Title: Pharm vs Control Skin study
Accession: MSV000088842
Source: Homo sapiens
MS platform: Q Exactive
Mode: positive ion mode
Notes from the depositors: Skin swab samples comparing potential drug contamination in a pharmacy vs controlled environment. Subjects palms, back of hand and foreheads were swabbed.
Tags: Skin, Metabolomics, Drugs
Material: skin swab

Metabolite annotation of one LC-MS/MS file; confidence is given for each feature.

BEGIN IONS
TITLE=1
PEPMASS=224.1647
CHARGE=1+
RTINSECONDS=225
56.937 4
69.052 6
71.050 9 C4H7O+
75.024 4
93.070 6 C7H9+
97.101 6 C7H13+
107.085 23 C8H11+
110.068 5
125.096 45 C8H13O+ (loss of C5H9NO)
134.097 100 C9H12N+ (loss of C4H10O2)
143.107 72 C8H15O2+ (loss of C5H7N)
146.097 11 C10H12N+ (loss of C3H10O2)
188.143 20 C13H18N+ (loss of 2 H2O)
206.154 29 C13H20NO+ (loss of H2O)
224.164 8 precursor
END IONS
The ion is C13H22NO2+.

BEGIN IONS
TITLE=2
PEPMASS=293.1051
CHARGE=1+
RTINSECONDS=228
69.070 100 C5H9+
71.049 21 C4H7O+
81.070 23 C6H9+
93.070 17 C7H9+
95.086 24 C7H11+
99.044 32 C5H7O2+
105.070 17 C8H9+
107.086 26 C8H11+
109.065 21 C7H9O+
109.101 17 C8H13+
123.081 23 C8H11O+
125.096 17 C8H13O+
135.081 17 C9H11O+
149.096 29 C10H13O+
151.112 22 C10H15O+
197.073 83 C11H14ClO+ (loss of C4H4N2O)
275.201 22
293.106 62 precursor
END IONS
Climbazole, CC(C)(C)C(=O)C(Oc1ccc(Cl)cc1)n1ccnc1; C15H17ClN2O2, [M+H]+. No standard was run. Likely class: Phenol ethers.
Structure candidates for C15H17ClN2O2 [M+H]+, most likely first: Climbazole, CC(C)(C)C(=O)C(Oc1ccc(Cl)cc1)n1ccnc1 100%; none of these 0%

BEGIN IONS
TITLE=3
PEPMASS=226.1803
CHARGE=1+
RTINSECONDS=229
67.055 14 C5H7+
69.070 13 C5H9+
81.070 43 C6H9+
83.086 34 C6H11+
93.070 16 C7H9+
95.086 30 C7H11+
97.101 31 C7H13+
107.086 23 C8H11+
111.080 11 C7H11O+
121.101 28 C9H13+
125.096 11 C8H13O+
163.148 37 C12H19+ (loss of CH5NO2)
173.133 17
180.175 92 C12H22N+ (loss of CH2O2)
181.159 11 C12H21O+ (loss of CH3NO)
198.186 10
208.170 18
226.180 100 precursor
END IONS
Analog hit: FA 13:1;O2 | [M+H-H2O]+ | delta -0.9840 | +HN -O. (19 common, 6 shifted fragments) That gives C13H24NO2+. Suggests O replaced by NH (such as acid to amide). The link is tentative.
